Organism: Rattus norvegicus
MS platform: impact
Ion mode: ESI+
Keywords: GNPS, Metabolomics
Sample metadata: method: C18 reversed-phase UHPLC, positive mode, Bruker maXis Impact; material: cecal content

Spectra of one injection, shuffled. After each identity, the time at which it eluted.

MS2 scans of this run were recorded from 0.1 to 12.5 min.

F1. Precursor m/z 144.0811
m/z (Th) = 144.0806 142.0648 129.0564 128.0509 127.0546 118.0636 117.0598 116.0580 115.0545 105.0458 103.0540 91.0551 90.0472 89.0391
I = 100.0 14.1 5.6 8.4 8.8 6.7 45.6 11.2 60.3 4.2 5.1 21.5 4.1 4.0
Composition C10H10N+; not identified further. Class: Indoles and derivatives. Confidence 1.00. RT = 3.3 min.
Assigned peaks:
  89.0391: C7H5+ (loss of C3H5N)
  91.0551: C7H7+ (loss of C3H3N)
  103.0540: C8H7+ (loss of C2H3N)
  115.0545: C9H7+ (loss of CH3N)
  127.0546: C10H7+ (loss of NH3)
  144.0806: precursor

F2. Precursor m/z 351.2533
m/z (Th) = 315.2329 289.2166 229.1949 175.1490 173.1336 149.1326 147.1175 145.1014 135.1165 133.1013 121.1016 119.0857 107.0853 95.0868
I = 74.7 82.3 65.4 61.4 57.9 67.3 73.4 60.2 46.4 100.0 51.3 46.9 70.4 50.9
C21H35O4+; most likely C21H34O4 as [M+H]+. No structure assigned. Confidence 0.71. RT = 5.3 min.
Structure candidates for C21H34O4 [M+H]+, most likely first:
  Pregnanetriolone, CC(O)C1(O)CCC2C3CCC4CC(O)CCC4(C)C3C(=O)CC21C 0.06
  Tetrahydrocorticosterone, CC12CC(O)C3C(CCC4CC(O)CCC43C)C1CCC2C(=O)CO 0.06
  Tetrahydrodeoxycortisol, CC12CCC(O)CC1CCC1C2CCC2(C)C1CCC2(O)C(=O)CO 0.05
  CC12CCC(O)CC1CCC1C2CCC2(C)C1CCC2(O)CC(=O)O 0.05
  none of these 0.78
Assigned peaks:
  107.0853: C8H11+
  119.0857: C9H11+
  121.1016: C9H13+
  133.1013: C10H13+
  135.1165: C10H15+
  145.1014: C11H13+
  147.1175: C11H15+
  149.1326: C11H17+
  173.1336: C13H17+
  175.1490: C13H19+
  229.1949: C17H25+
  289.2166: C19H29O2+ (loss of C2H6O2)
  315.2329: C21H31O2+ (loss of 2 H2O)

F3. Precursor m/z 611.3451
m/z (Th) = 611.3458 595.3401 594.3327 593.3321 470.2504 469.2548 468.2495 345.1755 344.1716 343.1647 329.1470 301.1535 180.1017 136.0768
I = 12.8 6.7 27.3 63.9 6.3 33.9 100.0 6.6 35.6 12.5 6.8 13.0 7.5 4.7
C33H47N4O7+; most likely C33H46N4O7 as [M+H]+. No structure assigned. Class: Tetrapyrroles and derivatives. Confidence 0.98. RT = 4.7 min.
Structure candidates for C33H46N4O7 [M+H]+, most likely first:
  CCC1C(C=C2NC(Cc3[nH]c(CC4NC(=O)C(C(C)O)=C4C)c(C)c3CCC(=O)O)=C(CCC(=O)O)C2C)NC(=O)C1C 0.06
  CC=C1C(O)NC(Cc2[nH]c(C=c3[nH]c(=C(O)C4NC(=O)C(C)C4CC)c(C)c3CCC(=O)O)c(CCC(=O)O)c2C)C1C 0.06
  none of these 0.88
Assigned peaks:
  136.0768: C8H10NO+
  180.1017: C10H14NO2+
  301.1535: C14H23NO6+•
  329.1470: C13H21N4O6+
  343.1647: C19H23N2O4+
  344.1716: C16H26NO7+
  468.2495: C26H34N3O5+
  593.3321: C33H45N4O6+ (loss of H2O)
  611.3458: precursor

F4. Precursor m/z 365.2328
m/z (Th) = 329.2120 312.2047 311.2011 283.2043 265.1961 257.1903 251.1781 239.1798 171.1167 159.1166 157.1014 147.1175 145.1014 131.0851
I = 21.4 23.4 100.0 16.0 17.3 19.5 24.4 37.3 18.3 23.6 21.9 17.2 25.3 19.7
C21H33O5+; most likely C21H32O5 as [M+H]+. No structure assigned. Confidence 0.83. RT = 4.2 min.
Structure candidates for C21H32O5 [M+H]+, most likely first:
  3a,11b,21-Trihydroxy-20-oxo-5b-pregnan-18-al, CC12CCC(O)CC1CCC1C2C(O)CC2(C=O)C(C(=O)CO)CCC12 0.27
  Tetrahydrocortisone, CC12CCC(O)CC1CCC1C2C(=O)CC2(C)C1CCC2(O)C(=O)CO 0.16
  Tetrahydroaldosterone, CC12CCC(O)CC1CCC1C2C2CC3(C(O)O2)C(C(=O)CO)CCC13 0.05
  none of these 0.52
Assigned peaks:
  131.0851: C10H11+
  145.1014: C11H13+
  147.1175: C11H15+
  157.1014: C12H13+
  159.1166: C12H15+
  171.1167: C13H15+
  239.1798: C18H23+
  257.1903: C18H25O+
  265.1961: C20H25+
  311.2011: C21H27O2+ (loss of 3 H2O)
  329.2120: C21H29O3+ (loss of 2 H2O)

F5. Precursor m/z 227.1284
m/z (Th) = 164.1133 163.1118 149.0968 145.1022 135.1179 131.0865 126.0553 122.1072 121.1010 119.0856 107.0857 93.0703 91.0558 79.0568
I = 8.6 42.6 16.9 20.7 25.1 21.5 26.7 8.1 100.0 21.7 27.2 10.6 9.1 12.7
C12H19O4+; most likely C12H18O4 as [M+H]+. No structure assigned. Confidence 0.93. RT = 3.9 min.
Structure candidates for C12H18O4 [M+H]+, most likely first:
  12-hydroxyjasmonic acid, O=C(O)CC1CCC(=O)C1CC=CCCO 0.16
  5-[4-(5-oxooxolan-2-yl)butyl]oxolan-2-one, O=C1CCC(CCCCC2CCC(=O)O2)O1 0.10
  3-(2-oxo-1-oxaspiro[4.5]decan-4-yl)propanoic acid, O=C(O)CCC1CC(=O)OC12CCCCC2 0.03
  none of these 0.71
Assigned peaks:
  93.0703: C7H9+
  107.0857: C8H11+
  119.0856: C9H11+
  121.1010: C9H13+
  131.0865: C10H11+ (loss of C2H8O4)
  135.1179: C10H15+ (loss of C2H4O4)
  145.1022: C11H13+ (loss of CH6O4)
  149.0968: C10H13O+ (loss of C2H6O3)
  163.1118: C11H15O+ (loss of CH2O2 + H2O)

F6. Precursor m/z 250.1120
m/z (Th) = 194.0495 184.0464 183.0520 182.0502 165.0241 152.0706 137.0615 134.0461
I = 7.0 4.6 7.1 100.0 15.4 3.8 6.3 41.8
C11H16N5S+; most likely C11H15N5S as [M+H]+. No structure assigned. Class: Imidazopyrimidines. Confidence 0.98. RT = 5.2 min.
Structure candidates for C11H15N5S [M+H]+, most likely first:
  N-(3-methylbut-2-enyl)-2-methylsulfanyl-7H-purin-6-amine, CSc1nc(NCC=C(C)C)c2[nH]cnc2n1 0.34
  none of these 0.66
Assigned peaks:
  134.0461: C5H4N5+
  165.0241: C6H5N4S+ (loss of C5H11N)
  182.0502: C6H8N5S+ (loss of C5H8)
  194.0495: C7H8N5S+ (loss of C4H8)

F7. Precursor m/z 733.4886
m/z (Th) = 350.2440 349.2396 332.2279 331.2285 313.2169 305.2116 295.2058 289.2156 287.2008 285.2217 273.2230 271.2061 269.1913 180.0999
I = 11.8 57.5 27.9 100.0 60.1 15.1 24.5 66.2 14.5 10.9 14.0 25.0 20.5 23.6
Composition C42H69O10+; not identified further. Confidence 0.96. RT = 5.1 min.
Assigned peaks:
  269.1913: C19H25O+
  271.2061: C19H27O+
  273.2230: C19H29O+
  285.2217: C20H29O+
  287.2008: C19H27O2+
  289.2156: C19H29O2+
  295.2058: C21H27O+
  305.2116: C19H29O3+
  313.2169: C21H29O2+
  331.2285: C21H31O3+
  349.2396: C21H33O4+

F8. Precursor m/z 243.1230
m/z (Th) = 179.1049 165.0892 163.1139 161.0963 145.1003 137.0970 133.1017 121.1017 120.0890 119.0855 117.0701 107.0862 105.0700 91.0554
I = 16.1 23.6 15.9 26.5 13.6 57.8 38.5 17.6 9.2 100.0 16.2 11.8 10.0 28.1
C12H19O5+; most likely C12H18O5 as [M+H]+. No structure assigned. Confidence 0.96. RT = 4.0 min.
Assigned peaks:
  91.0554: C7H7+
  105.0700: C8H9+
  107.0862: C8H11+
  117.0701: C9H9+
  119.0855: C9H11+
  121.1017: C9H13+
  133.1017: C10H13+
  137.0970: C9H13O+
  161.0963: C11H13O+ (loss of CH6O4)

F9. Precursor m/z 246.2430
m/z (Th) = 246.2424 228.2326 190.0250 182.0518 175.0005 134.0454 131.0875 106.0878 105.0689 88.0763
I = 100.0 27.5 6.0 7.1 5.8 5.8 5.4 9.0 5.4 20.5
Composition C14H32NO2+; not identified further. Class: Fatty Acyls. Confidence 0.99. RT = 5.2 min.
Assigned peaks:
  228.2326: C14H30NO+ (loss of H2O)
  246.2424: precursor

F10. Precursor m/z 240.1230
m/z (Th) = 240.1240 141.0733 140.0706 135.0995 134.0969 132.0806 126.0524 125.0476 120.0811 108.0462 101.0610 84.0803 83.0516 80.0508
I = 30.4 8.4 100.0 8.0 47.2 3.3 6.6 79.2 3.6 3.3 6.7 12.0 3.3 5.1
C12H18NO4+; most likely C12H17NO4 as [M+H]+. No structure assigned. Confidence 0.95. RT = 3.5 min.
Assigned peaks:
  84.0803: C5H10N+
  125.0476: C6H7NO2+•
  134.0969: C9H12N+
  140.0706: C7H10NO2+
  240.1240: precursor

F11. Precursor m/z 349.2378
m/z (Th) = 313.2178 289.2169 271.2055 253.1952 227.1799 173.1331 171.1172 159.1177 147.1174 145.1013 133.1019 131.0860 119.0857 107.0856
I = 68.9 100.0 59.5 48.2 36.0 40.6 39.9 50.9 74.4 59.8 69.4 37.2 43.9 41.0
Composition C21H33O4+; not identified further. Class: Steroids and steroid derivatives. Confidence 1.00. RT = 5.1 min.
Assigned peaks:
  107.0856: C8H11+
  119.0857: C9H11+
  131.0860: C10H11+
  133.1019: C10H13+
  145.1013: C11H13+
  147.1174: C11H15+
  159.1177: C12H15+
  171.1172: C13H15+
  173.1331: C13H17+
  227.1799: C17H23+
  253.1952: C19H25+ (loss of C2H8O4)
  271.2055: C19H27O+ (loss of C2H6O3)
  289.2169: C19H29O2+ (loss of C2H4O2)
  313.2178: C21H29O2+ (loss of 2 H2O)

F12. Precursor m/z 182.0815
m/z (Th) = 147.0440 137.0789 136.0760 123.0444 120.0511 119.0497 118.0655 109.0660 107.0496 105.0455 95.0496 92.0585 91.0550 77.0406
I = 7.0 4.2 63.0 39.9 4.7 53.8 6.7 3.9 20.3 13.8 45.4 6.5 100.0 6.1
Neutral formula C9H11NO3 ([M+H]+); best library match Tyrosine, SMILES NC(Cc1ccc(O)cc1)C(=O)O. (Organic acids and derivatives / Carboxylic acids and derivatives). RT = 0.6 min.
Assigned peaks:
  91.0550: C7H7+ benzyl/tropylium
  95.0496: C6H7O+ (loss of C3H5NO2)
  107.0496: C7H7O+ hydroxybenzyl
  118.0655: C8H8N+ (loss of CH2O2 + H2O)
  119.0497: C8H7O+ (loss of CH5NO2)
  123.0444: C7H7O2+ (loss of C2H5NO)
  136.0760: C8H10NO+ tyrosine immonium
  147.0440: C9H7O2+ (loss of H2O + NH3)

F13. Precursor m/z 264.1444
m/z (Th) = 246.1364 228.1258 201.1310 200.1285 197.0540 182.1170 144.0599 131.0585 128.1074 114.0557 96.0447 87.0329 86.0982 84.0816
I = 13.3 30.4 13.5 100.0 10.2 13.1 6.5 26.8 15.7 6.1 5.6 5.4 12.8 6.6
C11H22NO6+; most likely C11H21NO6 as [M+H]+. No structure assigned. Class: Carboxylic acids and derivatives. Confidence 0.95. RT = 0.7 min.
Structure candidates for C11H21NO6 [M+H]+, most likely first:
  CC(C)CC(NCC(=O)C(O)C(O)CO)C(=O)O 0.19
  CC(C)CC(NCC1(O)OCC(O)C1O)C(=O)O (in silico) 0.16
  none of these 0.65
Assigned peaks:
  84.0816: C5H10N+
  96.0447: C5H6NO+
  114.0557: C5H8NO2+
  128.1074: C7H14NO+
  182.1170: C10H16NO2+ (loss of CH6O4)
  200.1285: C10H18NO3+ (loss of CH2O2 + H2O)

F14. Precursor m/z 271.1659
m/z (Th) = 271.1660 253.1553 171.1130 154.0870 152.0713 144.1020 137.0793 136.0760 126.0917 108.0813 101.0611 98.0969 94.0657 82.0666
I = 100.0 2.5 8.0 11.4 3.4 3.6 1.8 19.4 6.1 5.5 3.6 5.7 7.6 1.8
C13H23N2O4+; most likely C13H22N2O4 as [M+H]+. No structure assigned. Confidence 0.78. RT = 3.6 min.
Structure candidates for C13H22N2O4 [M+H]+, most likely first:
  O=C(O)CCCCN=CCC=NCCCCC(=O)O (in silico) 0.10
  none of these 0.90
Assigned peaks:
  94.0657: C6H8N+
  98.0969: C6H12N+
  108.0813: C7H10N+
  126.0917: C7H12NO+
  136.0760: C8H10NO+
  144.1020: C7H14NO2+
  152.0713: C8H10NO2+
  154.0870: C8H12NO2+
  171.1130: C8H15N2O2+
  253.1553: C13H21N2O3+ (loss of H2O)
  271.1660: precursor

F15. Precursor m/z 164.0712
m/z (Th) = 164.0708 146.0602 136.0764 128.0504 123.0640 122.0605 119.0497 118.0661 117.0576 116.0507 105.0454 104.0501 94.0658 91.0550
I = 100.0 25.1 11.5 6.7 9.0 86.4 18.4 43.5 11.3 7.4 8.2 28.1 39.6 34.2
C9H10NO2+; most likely C9H9NO2 as [M+H]+. No structure assigned. Confidence 0.97. RT = 3.9 min.
Structure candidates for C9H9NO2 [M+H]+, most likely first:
  O=C1CCc2cccc(O)c2N1 0.25
  5-hydroxy-3,4-dihydro-2(1h)-quinolinone, O=C1CCc2c(O)cccc2N1 0.11
  O=C1CCc2cc(O)ccc2N1 0.06
  none of these 0.58
Assigned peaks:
  91.0550: C7H7+ (loss of C2H3NO2)
  94.0658: C6H8N+ (loss of C3H2O2)
  104.0501: C7H6N+ (loss of C2H4O2)
  116.0507: C8H6N+ (loss of CH4O2)
  117.0576: C8H7N+•
  118.0661: C8H8N+ (loss of CH2O2)
  119.0497: C8H7O+ (loss of CH3NO)
  122.0605: C7H8NO+ (loss of C2H2O)
  128.0504: C9H6N+ (loss of 2 H2O)
  136.0764: C8H10NO+ (loss of CO)
  146.0602: C9H8NO+ (loss of H2O)
  164.0708: precursor

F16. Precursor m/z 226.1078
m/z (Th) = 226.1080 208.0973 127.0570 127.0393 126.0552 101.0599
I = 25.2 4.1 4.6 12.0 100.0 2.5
C11H16NO4+; most likely C11H15NO4 as [M+H]+. No structure assigned. Confidence 0.96. RT = 3.3 min.
Structure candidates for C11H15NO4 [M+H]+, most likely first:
  5-(3-hydroxy-2-methyl-4-oxo-1-pyridinyl)pentanoic acid, Cc1c(O)c(=O)ccn1CCCCC(=O)O 0.22
  none of these 0.78
Assigned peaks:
  126.0552: C6H8NO2+
  127.0393: C6H7O3+ (loss of C5H9NO)
  208.0973: C11H14NO3+ (loss of H2O)
  226.1080: precursor

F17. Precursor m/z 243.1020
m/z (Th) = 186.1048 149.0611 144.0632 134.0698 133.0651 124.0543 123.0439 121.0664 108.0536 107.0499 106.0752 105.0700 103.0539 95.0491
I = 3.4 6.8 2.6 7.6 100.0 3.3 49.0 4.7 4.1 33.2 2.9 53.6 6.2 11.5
[M+H]+ of Equol (C15H14O3); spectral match. Oc1ccc(C2COc3cc(O)ccc3C2)cc1. Class: Isoflavonoids. RT = 5.1 min.
Assigned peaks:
  95.0491: C6H7O+
  103.0539: C8H7+
  105.0700: C8H9+
  107.0499: C7H7O+ hydroxybenzyl
  123.0439: C7H7O2+
  133.0651: C9H9O+

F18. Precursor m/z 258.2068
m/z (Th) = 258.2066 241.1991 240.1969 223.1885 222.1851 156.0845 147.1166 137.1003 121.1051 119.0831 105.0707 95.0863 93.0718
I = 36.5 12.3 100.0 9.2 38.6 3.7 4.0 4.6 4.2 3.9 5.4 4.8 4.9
C14H28NO3+; most likely C14H27NO3 as [M+H]+. No structure assigned. Confidence 0.92. RT = 3.9 min.
Structure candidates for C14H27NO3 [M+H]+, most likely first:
  CC1NC(CCCCCCCC(=O)O)CCC1O 0.21
  none of these 0.79
Assigned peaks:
  95.0863: C7H11+
  105.0707: C8H9+
  222.1851: C14H24NO+ (loss of 2 H2O)
  240.1969: C14H26NO2+ (loss of H2O)
  258.2066: precursor

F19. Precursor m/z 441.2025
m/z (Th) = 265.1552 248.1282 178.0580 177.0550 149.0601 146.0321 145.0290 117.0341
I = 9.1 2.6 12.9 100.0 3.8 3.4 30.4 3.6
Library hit: Diferuloyl putrescine; C24H28N2O6; [M+H]+; COc1cc(C=CC(=O)NCCCCNC(=O)C=Cc2ccc(O)c(OC)c2)ccc1O. Compound class: Benzenoids / Phenols. RT = 4.8 min.
Assigned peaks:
  117.0341: C8H5O+
  145.0290: C9H5O2+
  149.0601: C9H9O2+
  177.0550: C10H9O3+ feruloyl acylium
  248.1282: C14H18NO3+
  265.1552: C14H21N2O3+

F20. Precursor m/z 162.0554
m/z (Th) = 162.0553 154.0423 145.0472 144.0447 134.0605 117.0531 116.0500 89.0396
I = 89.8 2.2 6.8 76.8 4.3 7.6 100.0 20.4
C9H8NO2+; most likely C9H7NO2 as [M+H]+. No structure assigned. Class: Quinolines and derivatives. Confidence 0.99. RT = 3.8 min.
Assigned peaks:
  89.0396: C7H5+ (loss of C2H3NO2)
  116.0500: C8H6N+ (loss of CH2O2)
  134.0605: C8H8NO+ (loss of CO)
  144.0447: C9H6NO+ (loss of H2O)
  162.0553: precursor

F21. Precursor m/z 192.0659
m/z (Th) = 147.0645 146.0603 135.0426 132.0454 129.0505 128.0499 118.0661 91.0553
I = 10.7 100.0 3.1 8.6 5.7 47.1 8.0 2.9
[M+H]+, C10H9NO3, c1ccc2c(c1)NC(=O)C2CC(=O)O, (2-oxo-2,3-dihydro-1H-indol-3-yl)acetic acid [level 2] The isomer 2-oxo-1,2,3,4-tetrahydroquinoline-4-carboxylic acid (O=C1CC(C(=O)O)c2ccccc2N1) fits about as well. Class: Organoheterocyclic compounds > Indoles and derivatives. RT = 3.8 min.
Assigned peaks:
  91.0553: C7H7+
  118.0661: C8H8N+ (loss of C2H2O3)
  128.0499: C9H6N+ (loss of CH2O2 + H2O)
  132.0454: C8H6NO+ (loss of C2H4O2)
  146.0603: C9H8NO+ (loss of CH2O2)

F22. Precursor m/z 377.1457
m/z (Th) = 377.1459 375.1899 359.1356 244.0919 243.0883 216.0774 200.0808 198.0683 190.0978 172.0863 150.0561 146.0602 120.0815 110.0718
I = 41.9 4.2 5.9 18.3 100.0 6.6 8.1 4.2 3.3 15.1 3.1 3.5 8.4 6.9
[M+H]+ of C17H20N4O6: Riboflavin, Cc1cc2nc3c(=O)[nH]c(=O)nc-3n(CC(O)C(O)C(O)CO)c2cc1C. Class: Pteridines and derivatives. Confidence 0.91. RT = 3.8 min.
Structure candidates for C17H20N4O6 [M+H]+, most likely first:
  Riboflavin, Cc1cc2nc3c(=O)[nH]c(=O)nc-3n(CC(O)C(O)C(O)CO)c2cc1C 0.91
  none of these 0.09
Assigned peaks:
  110.0718: C5H8N3+
  120.0815: C8H10N+
  172.0863: C10H10N3+
  216.0774: C11H10N3O2+
  243.0883: C12H11N4O2+
  359.1356: C17H19N4O5+ (loss of H2O)
  377.1459: precursor

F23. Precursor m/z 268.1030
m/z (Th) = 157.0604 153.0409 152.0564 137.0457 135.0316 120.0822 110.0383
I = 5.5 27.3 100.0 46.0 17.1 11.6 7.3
C10H14N5O4+; most likely C10H13N5O4 as [M+H]+. No structure assigned. Confidence 0.98. RT = 1.3 min.
Assigned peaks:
  135.0316: C7H5NO2+•
  137.0457: C5H5N4O+
  152.0564: C5H6N5O+
  153.0409: C5H5N4O2+
  157.0604: C6H9N2O3+

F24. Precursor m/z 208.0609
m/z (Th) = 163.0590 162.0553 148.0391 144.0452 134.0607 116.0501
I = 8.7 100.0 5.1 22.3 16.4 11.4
C10H10NO4+; most likely C10H9NO4 as [M+H]+. No structure assigned. Class: Indoles and derivatives. Confidence 1.00. RT = 3.5 min.
Structure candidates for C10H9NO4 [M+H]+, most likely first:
  2-(7-hydroxy-2-oxo-1,3-dihydroindol-3-yl)acetic acid, O=C(O)CC1C(=O)Nc2c(O)cccc21 0.14
  2-(6-hydroxy-2-oxo-1,3-dihydroindol-3-yl)acetic acid, O=C(O)CC1C(=O)Nc2cc(O)ccc21 0.05
  2-(5-hydroxy-2-oxo-1,3-dihydroindol-3-yl)acetic acid, O=C(O)CC1C(=O)Nc2ccc(O)cc21 (in silico) 0.03
  none of these 0.78
Assigned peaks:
  116.0501: C8H6N+ (loss of C2H4O4)
  134.0607: C8H8NO+ (loss of C2H2O3)
  144.0452: C9H6NO+ (loss of CH2O2 + H2O)
  148.0391: C8H6NO2+ (loss of C2H4O2)
  162.0553: C9H8NO2+ (loss of CH2O2)

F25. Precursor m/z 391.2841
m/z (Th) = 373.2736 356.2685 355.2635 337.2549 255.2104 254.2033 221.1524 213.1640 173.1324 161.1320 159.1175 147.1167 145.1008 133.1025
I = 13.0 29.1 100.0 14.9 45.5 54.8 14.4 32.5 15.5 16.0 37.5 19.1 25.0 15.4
Composition C24H39O4+; not identified further. Class: Steroids and steroid derivatives. Confidence 1.00. RT = 5.4 min.
Assigned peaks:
  145.1008: C11H13+
  147.1167: C11H15+
  159.1175: C12H15+
  161.1320: C12H17+
  173.1324: C13H17+
  213.1640: C16H21+
  254.2033: C19H26+•
  255.2104: C19H27+
  355.2635: C24H35O2+ (loss of 2 H2O)
  373.2736: C24H37O3+ (loss of H2O)

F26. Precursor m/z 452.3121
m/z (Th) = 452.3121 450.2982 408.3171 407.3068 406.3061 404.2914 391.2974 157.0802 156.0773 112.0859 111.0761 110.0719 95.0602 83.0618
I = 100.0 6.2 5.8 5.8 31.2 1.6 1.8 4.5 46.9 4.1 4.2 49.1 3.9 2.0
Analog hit: FA 18:2 amide of histidine | [M+H]+ | delta +34.0055 | +H2O2. (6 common, 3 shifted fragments) Ion C24H42N3O5+, neutral C24H41N3O5. Most simply two hydroxyls across a double bond, position undetermined. Treat the relationship as a lead only. RT = 5.0 min.
Assigned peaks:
  95.0602: C5H7N2+
  110.0719: C5H8N3+
  156.0773: C6H10N3O2+
  406.3061: C23H40N3O3+ (loss of CH2O2)
  452.3121: precursor

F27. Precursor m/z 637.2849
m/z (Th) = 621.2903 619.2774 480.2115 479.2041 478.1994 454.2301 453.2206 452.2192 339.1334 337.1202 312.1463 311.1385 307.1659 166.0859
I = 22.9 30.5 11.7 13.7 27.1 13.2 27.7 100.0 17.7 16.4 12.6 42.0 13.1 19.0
C33H41N4O9+; most likely C33H40N4O9 as [M+H]+. No structure assigned. Confidence 0.93. RT = 4.2 min.
Structure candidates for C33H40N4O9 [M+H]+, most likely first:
  CC1=C(CCC(=O)O)C(=Cc2[nH]c(CC3NC(=O)C(C(O)CO)=C3C)c(C)c2CCC(=O)O)N=C1C=C1NC(=O)C(C)=C1CCO (in silico) 0.06
  Cc1c(C=O)[nH]c(Cc2[nH]c3c(c2C)C(=O)C(C(=O)O)C3c2[nH]c(CC3NC(=O)C(CO)C3C)c(C)c2CCC(=O)O)c1CCO (in silico) 0.04
  none of these 0.90
Assigned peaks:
  166.0859: C9H12NO2+
  307.1659: C16H23N2O4+
  311.1385: C18H19N2O3+
  312.1463: C18H20N2O3+•
  337.1202: C19H17N2O4+
  339.1334: C19H19N2O4+
  452.2192: C25H30N3O5+
  454.2301: C32H28N3+
  478.1994: C26H28N3O6+
  479.2041: C23H31N2O9+
  480.2115: C23H32N2O9+•
  619.2774: C33H39N4O8+ (loss of H2O)

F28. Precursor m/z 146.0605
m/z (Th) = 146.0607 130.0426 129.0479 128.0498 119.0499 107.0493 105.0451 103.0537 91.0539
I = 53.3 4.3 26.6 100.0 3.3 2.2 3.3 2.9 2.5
Composition C9H8NO+; not identified further. Class: Isoquinolines and derivatives. Confidence 1.00. RT = 4.0 min.
Assigned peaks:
  128.0498: C9H6N+ (loss of H2O)
  146.0607: precursor

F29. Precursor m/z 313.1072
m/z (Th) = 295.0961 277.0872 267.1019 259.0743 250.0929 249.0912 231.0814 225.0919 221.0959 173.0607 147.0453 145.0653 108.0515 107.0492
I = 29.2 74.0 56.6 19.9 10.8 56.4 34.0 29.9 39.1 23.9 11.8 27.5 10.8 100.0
Composition C18H17O5+; not identified further. Confidence 1.00. RT = 4.5 min.
Assigned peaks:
  107.0492: C7H7O+
  145.0653: C10H9O+
  173.0607: C11H9O2+
  221.0959: C16H13O+ (loss of C2H4O4)
  225.0919: C15H13O2+ (loss of C3H4O3)
  231.0814: C17H11O+ (loss of CH6O4)
  249.0912: C17H13O2+ (loss of CH2O2 + H2O)
  267.1019: C17H15O3+ (loss of CH2O2)
  277.0872: C18H13O3+ (loss of 2 H2O)
  295.0961: C18H15O4+ (loss of H2O)

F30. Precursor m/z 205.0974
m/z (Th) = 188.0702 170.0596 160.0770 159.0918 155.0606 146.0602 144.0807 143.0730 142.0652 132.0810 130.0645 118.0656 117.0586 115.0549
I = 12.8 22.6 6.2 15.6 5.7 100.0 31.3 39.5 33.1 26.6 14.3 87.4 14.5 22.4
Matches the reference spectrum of Tryptophan. Formula C11H12N2O2, ion [M+H]+, structure NC(Cc1c[nH]c2ccccc12)C(=O)O. Class: Indoles and derivatives. RT = 3.1 min.
Assigned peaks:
  115.0549: C9H7+ (loss of C2H6N2O2)
  118.0656: C8H8N+ (loss of C3H5NO2)
  130.0645: C9H8N+ indolylmethyl (quinolinium)
  132.0810: C9H10N+ (loss of C2H3NO2)
  142.0652: C10H8N+ (loss of CH5NO2)
  143.0730: C10H9N+•
  144.0807: C10H10N+ (loss of CH3NO2)
  146.0602: C9H8NO+ (loss of C2H5NO)
  159.0918: C10H11N2+ tryptophan immonium
  170.0596: C11H8NO+ (loss of H2O + NH3)
  188.0702: C11H10NO2+ (loss of NH3)

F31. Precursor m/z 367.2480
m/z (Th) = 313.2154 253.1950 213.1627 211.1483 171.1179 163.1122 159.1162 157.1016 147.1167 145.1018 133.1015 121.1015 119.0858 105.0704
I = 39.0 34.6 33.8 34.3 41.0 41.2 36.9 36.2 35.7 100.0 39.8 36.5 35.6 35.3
C21H35O5+; most likely C21H34O5 as [M+H]+. No structure assigned. Class: Steroids and steroid derivatives. Confidence 0.97. RT = 4.8 min.
Structure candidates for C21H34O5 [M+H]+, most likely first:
  CC12CCC(O)CC1CCC1C2C(O)CC2(C)C1CCC2(O)C(=O)CO 0.28
  CC(=O)C1C(O)CC2C3CC(O)C4(O)CC(O)CCC4(C)C3CCC21C 0.04
  CC(=O)C1(O)C(O)CC2C3CC(O)C4CC(O)CCC4(C)C3CCC21C (in silico) 0.03
  none of these 0.65
Assigned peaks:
  105.0704: C8H9+
  119.0858: C9H11+
  121.1015: C9H13+
  133.1015: C10H13+
  145.1018: C11H13+
  147.1167: C11H15+
  157.1016: C12H13+
  159.1162: C12H15+
  163.1122: C11H15O+
  171.1179: C13H15+
  253.1950: C19H25+
  313.2154: C21H29O2+ (loss of 3 H2O)

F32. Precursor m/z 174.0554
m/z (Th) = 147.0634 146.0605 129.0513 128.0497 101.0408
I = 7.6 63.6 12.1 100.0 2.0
Composition C10H8NO2+; not identified further. Class: Indoles and derivatives. Confidence 1.00. RT = 3.4 min.
Structure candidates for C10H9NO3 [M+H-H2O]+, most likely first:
  (2-oxo-2,3-dihydro-1H-indol-3-yl)acetic acid, O=C(O)CC1C(O)=Nc2ccccc21 0.30
  none of these 0.70
Assigned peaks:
  128.0497: C9H6N+ (loss of CH2O2)
  146.0605: C9H8NO+ (loss of CO)
